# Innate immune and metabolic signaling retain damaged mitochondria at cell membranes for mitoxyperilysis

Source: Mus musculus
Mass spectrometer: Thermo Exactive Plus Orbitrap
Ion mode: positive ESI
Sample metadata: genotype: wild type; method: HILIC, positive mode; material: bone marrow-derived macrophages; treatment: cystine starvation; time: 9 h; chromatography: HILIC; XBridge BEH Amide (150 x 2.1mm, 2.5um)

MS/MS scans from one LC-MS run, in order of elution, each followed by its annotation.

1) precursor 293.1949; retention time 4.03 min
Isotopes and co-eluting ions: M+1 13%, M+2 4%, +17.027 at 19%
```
mz 59.0494 intens 115 C3H7O+
mz 101.0597 intens 999 C5H9O2+ (C9H20O4 lost)
```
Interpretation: Ion C14H29O6+, likely [M+H]+ of C14H28O6; structure open. Confidence 0.99.

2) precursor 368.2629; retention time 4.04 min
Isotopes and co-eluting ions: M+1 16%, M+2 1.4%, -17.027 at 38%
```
mz 59.0494 intens 189 C3H7O+
mz 101.0597 intens 999 C5H9O2+
mz 117.0910 intens 27
```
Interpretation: Ion C17H38NO7+, likely [M+NH4]+ of C17H34O7; structure open. Confidence 0.97.
Ranked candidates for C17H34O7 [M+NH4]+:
- CC(=O)OCC(C)OCC(C)OCC(C)OCC(C)OCC(C)O (in silico) 0.08
- CC(=O)OCCCOCCCOCCCOCCCOCCCO (in silico) 0.05
- CC(=O)OC(C)COC(C)COC(C)COC(C)COC(C)CO (in silico) 0.03
- not listed 0.84

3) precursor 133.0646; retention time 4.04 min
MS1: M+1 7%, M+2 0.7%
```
mz 79.0542 intens 58 C6H7+ (C3H2O lost)
mz 88.0215 intens 17
mz 91.0542 intens 11
mz 95.0490 intens 12
mz 103.0542 intens 31 C8H7+ (CH2O lost)
mz 105.0699 intens 469 C8H9+ (CO lost)
mz 123.0804 intens 99
mz 133.0648 intens 999 C9H9O+ (precursor)
```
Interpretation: Composition C9H9O+; not identified further. Class: Benzene and substituted derivatives. Confidence 1.00.

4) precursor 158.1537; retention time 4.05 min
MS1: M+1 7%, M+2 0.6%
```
mz 57.0702 intens 85 C4H9+ (C5H11NO lost)
mz 58.0654 intens 20 C3H8N+ (C6H12O lost)
mz 59.0494 intens 36 C3H7O+ (C6H13N lost)
mz 70.0652 intens 25 C4H8N+ (C5H12O lost)
mz 72.0808 intens 104 C4H10N+ (C5H10O lost)
mz 73.0841 intens 44
mz 74.0964 intens 21 C4H12N+ (C5H8O lost)
mz 86.0964 intens 43 C5H12N+ (C4H8O lost)
mz 87.0998 intens 40
mz 102.0913 intens 349 C5H12NO+ (C4H8 lost)
mz 113.1073 intens 28
mz 114.0914 intens 87 C6H12NO+ (C3H8 lost)
mz 114.1107 intens 80
mz 158.1540 intens 999 C9H20NO+ (precursor)
```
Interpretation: Composition C9H20NO+; not identified further. Confidence 0.90.

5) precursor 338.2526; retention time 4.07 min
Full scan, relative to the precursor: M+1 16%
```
mz 59.0494 intens 203 C3H7O+
mz 87.0441 intens 44 C4H7O2+
mz 101.0597 intens 999 C5H9O2+
mz 117.0910 intens 25
```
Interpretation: Composition C16H36NO6+; not identified further. Confidence 0.95.

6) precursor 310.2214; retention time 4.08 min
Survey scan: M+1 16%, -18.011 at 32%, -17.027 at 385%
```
mz 59.0494 intens 195 C3H7O+
mz 101.0597 intens 999 C5H9O2+
```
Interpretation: Composition C14H32NO6+; not identified further. Confidence 1.00.

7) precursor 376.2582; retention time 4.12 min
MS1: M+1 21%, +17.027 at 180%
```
mz 57.0702 intens 77 C4H9+
mz 126.0550 intens 6
mz 209.1283 intens 73 C11H17N2O2+ (C10H17NO lost)
mz 210.1123 intens 10 C11H16NO3+ (C10H18N2 lost)
mz 218.1286 intens 14 C12H16N3O+ (C9H18O2 lost)
mz 219.1127 intens 8
mz 275.1748 intens 26 C16H23N2O2+ (C5H11NO lost)
mz 292.2013 intens 101 C16H26N3O2+ (C5H8O lost)
mz 293.1853 intens 136 C16H25N2O3+ (C5H9N lost)
mz 302.1855 intens 222 C17H24N3O2+ (C4H10O lost)
mz 358.2481 intens 31 C21H32N3O2+ (H2O lost)
mz 376.2586 intens 999 C21H34N3O3+ (precursor)
```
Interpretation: Composition C21H34N3O3+; not identified further. Class: Benzene and substituted derivatives. Confidence 0.93.

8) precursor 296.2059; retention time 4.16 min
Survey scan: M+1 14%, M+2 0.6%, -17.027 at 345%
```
mz 57.0338 intens 24
mz 59.0494 intens 413 C3H7O+
mz 87.0440 intens 999 C4H7O2+
mz 101.0597 intens 504 C5H9O2+ (C8H21NO4 lost)
mz 103.0753 intens 42 C5H11O2+ (C8H19NO4 lost)
mz 117.0909 intens 42 C6H13O2+ (C7H17NO4 lost)
```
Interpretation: Composition C13H30NO6+; not identified further. Confidence 1.00.

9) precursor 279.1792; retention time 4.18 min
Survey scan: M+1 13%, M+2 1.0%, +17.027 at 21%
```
mz 59.0494 intens 322 C3H7O+
mz 87.0440 intens 999 C4H7O2+ (C9H20O4 lost)
mz 101.0597 intens 874 C5H9O2+ (C8H18O4 lost)
mz 103.0753 intens 24
```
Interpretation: Ion C13H27O6+, likely [M+H]+ of C13H26O6; structure open. Confidence 0.82.

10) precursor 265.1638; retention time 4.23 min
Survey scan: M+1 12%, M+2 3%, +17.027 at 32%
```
mz 57.0338 intens 37
mz 59.0494 intens 999 C3H7O+
mz 73.0284 intens 121 C3H5O2+ (C9H20O4 lost)
mz 73.0648 intens 59 C4H9O+ (C8H16O5 lost)
mz 87.0441 intens 490 C4H7O2+ (C8H18O4 lost)
mz 87.0804 intens 35
mz 103.0753 intens 93 C5H11O2+ (C7H14O4 lost)
```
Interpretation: Composition C12H25O6+; not identified further. Confidence 0.99.

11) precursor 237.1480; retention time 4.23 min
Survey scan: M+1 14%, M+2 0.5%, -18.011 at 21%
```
mz 59.0494 intens 514 C3H7O+ (C11H14O2 lost)
mz 69.0699 intens 61 C5H9+ (C9H12O3 lost)
mz 73.0648 intens 36
mz 83.0855 intens 27
mz 97.0648 intens 25
mz 103.0753 intens 75 C5H11O2+ (C9H10O lost)
mz 115.0753 intens 34
mz 121.0284 intens 155 C7H5O2+ (C7H16O lost)
mz 123.0804 intens 27
mz 137.0960 intens 25
mz 139.0389 intens 39
mz 149.0597 intens 999 C9H9O2+ (C5H12O lost)
mz 179.1065 intens 34
mz 219.1377 intens 607 C14H19O2+ (H2O lost)
```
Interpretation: Composition C14H21O3+; not identified further. Confidence 0.99.

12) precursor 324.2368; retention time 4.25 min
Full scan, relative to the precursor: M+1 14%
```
mz 57.0338 intens 116 C3H5O+
mz 59.0494 intens 999 C3H7O+
mz 69.0699 intens 41 C5H9+
mz 75.0441 intens 25
mz 87.0440 intens 39
mz 97.0648 intens 113 C6H9O+
mz 101.0597 intens 407 C5H9O2+
mz 103.0755 intens 27
mz 115.0753 intens 469 C6H11O2+
mz 117.0910 intens 123 C6H13O2+
```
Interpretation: Ion formula probably C15H34NO6+. Confidence 0.75.

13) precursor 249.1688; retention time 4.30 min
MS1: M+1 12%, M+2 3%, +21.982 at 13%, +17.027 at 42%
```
mz 57.0338 intens 209 C3H5O+ (C9H20O4 lost)
mz 59.0494 intens 999 C3H7O+ (C9H18O4 lost)
mz 69.0699 intens 75 C5H9+ (C7H16O5 lost)
mz 75.0440 intens 144 C3H7O2+ (C9H18O3 lost)
mz 87.0804 intens 43 C5H11O+ (C7H14O4 lost)
mz 97.0648 intens 223 C6H9O+ (C6H16O4 lost)
mz 115.0753 intens 538 C6H11O2+ (C6H14O3 lost)
mz 117.0909 intens 28
```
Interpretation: Ion C12H25O5+, likely [M+H]+ of C12H24O5; structure open. Class: Organooxygen compounds. Confidence 0.98.

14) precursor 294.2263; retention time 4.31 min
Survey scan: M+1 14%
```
mz 57.0338 intens 96 C3H5O+
mz 59.0494 intens 709 C3H7O+
mz 69.0699 intens 50 C5H9+
mz 75.0440 intens 109 C3H7O2+
mz 97.0648 intens 127 C6H9O+ (C8H23NO4 lost)
mz 101.0597 intens 33
mz 115.0753 intens 999 C6H11O2+ (C8H21NO3 lost)
mz 117.0910 intens 101 C6H13O2+ (C8H19NO3 lost)
mz 133.0859 intens 36
```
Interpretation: Composition C14H32NO5+; not identified further. Confidence 0.98.

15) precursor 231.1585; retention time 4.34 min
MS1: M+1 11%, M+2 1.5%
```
mz 55.0545 intens 50 C4H7+ (C8H16O4 lost)
mz 57.0338 intens 999 C3H5O+ (C9H18O3 lost)
mz 59.0494 intens 238 C3H7O+ (C9H16O3 lost)
mz 69.0699 intens 307 C5H9+ (C7H14O4 lost)
mz 75.0440 intens 181 C3H7O2+ (C9H16O2 lost)
mz 79.0542 intens 44 C6H7+ (C6H16O4 lost)
mz 83.0855 intens 34
mz 87.0441 intens 28
mz 87.0804 intens 119 C5H11O+ (C7H12O3 lost)
mz 97.0648 intens 850 C6H9O+ (C6H14O3 lost)
mz 115.0753 intens 899 C6H11O2+ (C6H12O2 lost)
mz 125.0960 intens 43 C8H13O+ (C4H10O3 lost)
mz 135.0805 intens 30
mz 147.0807 intens 28
```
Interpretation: Composition C12H23O4+; not identified further. Confidence 0.99.

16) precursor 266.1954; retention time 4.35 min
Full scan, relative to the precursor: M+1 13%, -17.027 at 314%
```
mz 57.0337 intens 82 C3H5O+
mz 59.0494 intens 819 C3H7O+
mz 60.0527 intens 86
mz 72.0808 intens 141
mz 75.0441 intens 102 C3H7O2+ (C9H21NO3 lost)
mz 87.0440 intens 999 C4H7O2+ (C8H21NO3 lost)
mz 88.0474 intens 478
mz 97.0649 intens 100 C6H9O+ (C6H19NO4 lost)
mz 101.0597 intens 272 C5H9O2+ (C7H19NO3 lost)
mz 102.0630 intens 169
mz 115.0753 intens 401 C6H11O2+ (C6H17NO3 lost)
mz 122.0544 intens 216
mz 150.0629 intens 91
mz 195.1853 intens 99
```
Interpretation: Ion C12H28NO5+, likely [M+NH4]+ of C12H24O5; structure open. Confidence 0.99.

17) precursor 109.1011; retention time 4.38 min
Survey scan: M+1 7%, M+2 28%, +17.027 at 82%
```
mz 55.0545 intens 67 C4H7+ (C4H6 lost)
mz 67.0543 intens 849 C5H7+ (C3H6 lost)
mz 69.0699 intens 30
mz 79.0542 intens 30
mz 81.0698 intens 260 C6H9+ (C2H4 lost)
mz 107.0855 intens 37
mz 109.1011 intens 999 C8H13+ (precursor)
```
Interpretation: Composition C8H13+; not identified further. Confidence 1.00.

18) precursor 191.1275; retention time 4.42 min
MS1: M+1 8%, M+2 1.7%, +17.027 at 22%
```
mz 57.0338 intens 175 C3H5O+ (C6H14O3 lost)
mz 59.0494 intens 999 C3H7O+ (C6H12O3 lost)
mz 69.0699 intens 51 C5H9+ (C4H10O4 lost)
mz 75.0441 intens 129 C3H7O2+ (C6H12O2 lost)
mz 97.0648 intens 90 C6H9O+ (C3H10O3 lost)
mz 115.0753 intens 149 C6H11O2+ (C3H8O2 lost)
```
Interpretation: Ion C9H19O4+, likely [M+H]+ of C9H18O4; structure open. Confidence 0.82.

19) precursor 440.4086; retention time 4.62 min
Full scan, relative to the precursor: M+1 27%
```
mz 57.0702 intens 50 C4H9+
mz 62.0602 intens 256 C2H8NO+
mz 81.0699 intens 36
mz 83.0855 intens 25
mz 84.0807 intens 40 C5H10N+
mz 85.0647 intens 118 C5H9O+
mz 102.0913 intens 185 C5H12NO+
mz 123.1168 intens 68 C9H15+
mz 184.1695 intens 21
mz 283.2625 intens 577 C18H35O2+ (C9H19NO lost)
mz 300.2891 intens 131 C18H38NO2+ (C9H16O lost)
mz 340.3202 intens 999 C21H42NO2+ (C6H12O lost)
mz 440.4092 intens 159 C27H54NO3+ (precursor)
```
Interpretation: Ion C27H54NO3+, likely [M+H]+ of C27H53NO3; structure open. Class: Fatty Acyls. Confidence 0.98.
Ranked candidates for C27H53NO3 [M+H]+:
- CCCCCCCCCCCCCCCC(=O)OCCN1C(C)(C)CC(O)CC1(C)C (in silico) 0.20
- not listed 0.80

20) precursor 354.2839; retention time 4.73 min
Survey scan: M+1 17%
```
mz 57.0338 intens 63 C3H5O+
mz 59.0494 intens 999 C3H7O+
mz 117.0910 intens 217 C6H13O2+
mz 175.1328 intens 22
```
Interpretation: Ion C17H40NO6+, likely [M+NH4]+ of C17H36O6; structure open. Class: Organooxygen compounds. Confidence 0.97.
Ranked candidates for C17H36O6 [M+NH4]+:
- CCOCC(C)OCC(C)OCC(C)OCC(C)OCC(C)O 0.46
- CCOC(C)COC(C)COC(C)COC(C)COC(C)CO 0.29
- not listed 0.25

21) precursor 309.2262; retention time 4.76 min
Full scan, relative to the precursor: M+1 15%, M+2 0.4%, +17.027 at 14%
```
mz 57.0338 intens 70 C3H5O+
mz 59.0494 intens 999 C3H7O+
mz 117.0910 intens 53 C6H13O2+ (C9H20O4 lost)
```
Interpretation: Ion C15H33O6+, likely [M+H]+ of C15H32O6; structure open. Class: Organooxygen compounds. Confidence 1.00.
Ranked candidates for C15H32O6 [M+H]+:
- PPG (5), CC(O)COC(C)COC(C)COC(C)COC(C)CO 0.28
- CC(O)COCC(C)OC(C)COCC(C)OC(C)CO 0.08
- CC(O)COC(C)COCC(C)OCC(C)OCC(C)O 0.04
- OCCCOCCCOCCCOCCCOCCCO 0.03
- not listed 0.57

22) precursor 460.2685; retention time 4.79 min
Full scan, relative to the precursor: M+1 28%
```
mz 69.0336 intens 61 C4H5O+
mz 83.0491 intens 21
mz 107.0855 intens 58 C8H11+
mz 111.0440 intens 29
mz 119.0855 intens 999 C9H11+
mz 129.0546 intens 43 C6H9O3+
mz 133.0648 intens 24
mz 135.0804 intens 331 C9H11O+
```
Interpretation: Level 4: C26H38NO6+.

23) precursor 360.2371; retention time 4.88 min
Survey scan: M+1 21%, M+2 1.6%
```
mz 59.0494 intens 48 C3H7O+
mz 73.0284 intens 275 C3H5O2+
mz 81.0698 intens 24
mz 84.0808 intens 38
mz 85.0648 intens 65 C5H9O+
mz 102.0913 intens 47 C5H12NO+
mz 103.0753 intens 57 C5H11O2+
mz 115.0389 intens 36
mz 123.1168 intens 80 C9H15+
mz 129.0909 intens 90 C7H13O2+
mz 159.0651 intens 171 C7H11O4+
mz 176.0917 intens 163 C7H14NO4+ (C11H20O2 lost)
mz 216.1228 intens 999 C10H18NO4+ (C8H16O2 lost)
mz 360.2373 intens 154 C18H34NO6+ (precursor)
```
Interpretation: Ion formula probably C18H34NO6+. Confidence 0.58.

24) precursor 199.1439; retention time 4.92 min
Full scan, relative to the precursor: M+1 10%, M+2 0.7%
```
mz 58.0654 intens 259 C3H8N+ (C7H11NO2 lost)
mz 70.0652 intens 134 C4H8N+ (C6H11NO2 lost)
mz 81.0698 intens 99 C6H9+ (C4H10N2O2 lost)
mz 96.0807 intens 185 C6H10N+ (C4H9NO2 lost)
mz 98.0600 intens 154 C5H8NO+ (C5H11NO lost)
mz 109.1012 intens 202 C8H13+ (C2H6N2O2 lost)
mz 112.0756 intens 96 C6H10NO+ (C4H9NO lost)
mz 113.0834 intens 999
mz 124.1246 intens 638
mz 128.1069 intens 203 C7H14NO+ (C3H5NO lost)
mz 136.1121 intens 628 C9H14N+ (CH5NO2 lost)
mz 154.1225 intens 457 C9H16NO+ (CH3NO lost)
mz 169.1460 intens 98
mz 199.1439 intens 154 C10H19N2O2+ (precursor)
```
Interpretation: Composition C10H19N2O2+; not identified further. Confidence 0.93.

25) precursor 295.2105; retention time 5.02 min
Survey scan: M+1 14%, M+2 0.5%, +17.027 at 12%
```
mz 57.0338 intens 40 C3H5O+
mz 59.0494 intens 999 C3H7O+
mz 103.0753 intens 207 C5H11O2+ (C9H20O4 lost)
```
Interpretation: Ion C14H31O6+, likely [M+H]+ of C14H30O6; structure open. Class: Organooxygen compounds. Confidence 0.99.
Ranked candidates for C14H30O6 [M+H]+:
- COCCOCCCOCCCOCCOCCOC (in silico) 0.08
- CC(O)COCC(C)OCCOC(C)COCC(C)O 0.06
- CC(O)COC(C)COCCOCC(C)OCC(C)O 0.05
- OCCCOCCCOCCCOCCOCCCO (in silico) 0.03
- not listed 0.78

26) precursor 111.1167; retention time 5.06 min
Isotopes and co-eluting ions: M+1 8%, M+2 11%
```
mz 55.0545 intens 239 C4H7+ (C4H8 lost)
mz 69.0699 intens 999 C5H9+ (C3H6 lost)
mz 70.0651 intens 26
mz 83.0855 intens 42 C6H11+ (C2H4 lost)
mz 111.1167 intens 23 C8H15+ (precursor)
```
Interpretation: Composition C8H15+; not identified further. Possibly formed in the source. Confidence 1.00.

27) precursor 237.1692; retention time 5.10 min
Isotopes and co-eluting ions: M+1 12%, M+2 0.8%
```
mz 57.0338 intens 37
mz 59.0494 intens 999 C3H7O+ (C8H18O4 lost)
mz 103.0753 intens 127 C5H11O2+ (C6H14O3 lost)
```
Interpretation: Ion C11H25O5+, likely [M+H]+ of C11H24O5; structure open. Class: Organooxygen compounds. Confidence 0.99.

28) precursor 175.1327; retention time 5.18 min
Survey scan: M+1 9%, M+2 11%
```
mz 57.0338 intens 68 C3H5O+ (C6H14O2 lost)
mz 59.0494 intens 999 C3H7O+ (C6H12O2 lost)
mz 69.0336 intens 27
mz 74.0601 intens 42
mz 75.0634 intens 24
mz 87.0440 intens 32
mz 88.0216 intens 24
mz 99.0805 intens 44 C6H11O+ (C3H8O2 lost)
mz 101.0597 intens 29
mz 105.0700 intens 29
mz 119.0857 intens 86
mz 133.1013 intens 113
mz 147.1170 intens 59
mz 157.1010 intens 30
```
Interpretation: Ion C9H19O3+, likely [M+H]+ of C9H18O3; structure open. Confidence 0.97.
Ranked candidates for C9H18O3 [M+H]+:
- 2,4,6-Triethyl-1,3,5-trioxane, CCC1OC(CC)OC(CC)O1 0.49
- not listed 0.51

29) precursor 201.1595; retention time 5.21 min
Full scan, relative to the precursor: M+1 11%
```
mz 56.0498 intens 30
mz 58.0654 intens 68 C3H8N+ (C7H13NO2 lost)
mz 74.0600 intens 999 C3H8NO+ (C7H13NO lost)
mz 102.0549 intens 27
mz 112.0757 intens 214 C6H10NO+ (C4H11NO lost)
mz 123.1168 intens 169 C9H15+ (CH6N2O2 lost)
mz 138.1277 intens 93 C9H16N+ (CH5NO2 lost)
mz 156.1382 intens 38
mz 168.1383 intens 76
mz 201.1597 intens 829 C10H21N2O2+ (precursor)
```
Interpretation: Ion C10H21N2O2+, likely [M+H]+ of C10H20N2O2; structure open. Confidence 0.87.
Ranked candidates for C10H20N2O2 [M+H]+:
- N-(1-hydroxy-2,2,6,6-tetramethylpiperidin-4-yl)formamide, CC1(C)CC(NC=O)CC(C)(C)N1O 0.62
- not listed 0.38

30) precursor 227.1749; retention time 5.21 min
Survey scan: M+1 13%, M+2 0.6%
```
mz 114.0913 intens 999 C6H12NO+ (C6H11NO lost)
mz 182.1903 intens 42
```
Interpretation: Composition C12H23N2O2+; not identified further. Confidence 0.94.

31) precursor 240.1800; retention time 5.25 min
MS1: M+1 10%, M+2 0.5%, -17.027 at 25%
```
mz 89.0597 intens 999 C4H9O2+ (C6H17NO3 lost)
mz 90.0630 intens 173
mz 107.0703 intens 73 C4H11O3+ (C6H15NO2 lost)
mz 127.0727 intens 48
mz 128.0568 intens 59
mz 133.0859 intens 382
mz 134.0894 intens 31
mz 136.0525 intens 36
mz 151.0966 intens 46 C6H15O4+ (C4H11NO lost)
mz 177.1122 intens 51 C8H17O4+ (C2H9NO lost)
mz 186.0586 intens 83
mz 195.1227 intens 279 C8H19O5+ (C2H7N lost)
mz 222.0350 intens 33
```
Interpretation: Composition C10H26NO5+; not identified further. Another ion of the same compound would help confirm this. Confidence 0.98.

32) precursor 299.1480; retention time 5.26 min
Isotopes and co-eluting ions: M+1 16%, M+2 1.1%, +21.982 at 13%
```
mz 55.0545 intens 58 C4H7+
mz 57.0338 intens 99 C3H5O+
mz 61.0286 intens 93 C2H5O2+
mz 69.0336 intens 999 C4H5O+
mz 83.0491 intens 365 C5H7O+
mz 85.0284 intens 320 C4H5O2+
mz 87.0441 intens 94 C4H7O2+
mz 99.0441 intens 89 C5H7O2+
mz 103.0389 intens 136 C4H7O3+ (C11H16O3 lost)
mz 107.0855 intens 685 C8H11+ (C7H12O6 lost)
mz 111.0440 intens 290 C6H7O2+ (C9H16O4 lost)
mz 129.0546 intens 282 C6H9O3+ (C9H14O3 lost)
mz 135.0804 intens 980 C9H11O+ (C6H12O5 lost)
mz 147.0651 intens 98 C6H11O4+ (C9H12O2 lost)
```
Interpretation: Ion C15H23O6+, likely [M+H]+ of C15H22O6; structure open. Confidence 0.98.
Ranked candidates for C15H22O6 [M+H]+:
- Cc1ccc(C2OCC(O)C(C(O)C(O)CO)O2)cc1C 0.14
- Cc1ccc(C2OC(CO)C(O)C(C(O)CO)O2)cc1C 0.11
- Cc1ccc(C2OCC(O)C(C(O)C(O)CO)O2)c(C)c1 0.05
- not listed 0.70

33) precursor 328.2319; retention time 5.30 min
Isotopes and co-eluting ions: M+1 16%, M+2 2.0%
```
mz 58.0653 intens 23
mz 60.0446 intens 112
mz 83.0855 intens 20
mz 84.0808 intens 20
mz 87.0440 intens 31
mz 89.0597 intens 999 C4H9O2+
mz 90.0631 intens 133
mz 133.0859 intens 371 C6H13O3+ (C8H21NO4 lost)
mz 134.0893 intens 41
mz 177.1122 intens 44 C8H17O4+ (C6H17NO3 lost)
mz 283.1748 intens 32
mz 298.3100 intens 75
```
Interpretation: Ion C14H34NO7+, likely [M+NH4]+ of C14H30O7; structure open. Class: Organooxygen compounds. Confidence 0.92.
Ranked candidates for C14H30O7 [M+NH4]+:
- CCOCCOCCOCCOCCOCCOCCO 0.48
- CCC(O)COCCOCCOCCOCCOCCO 0.03
- not listed 0.49
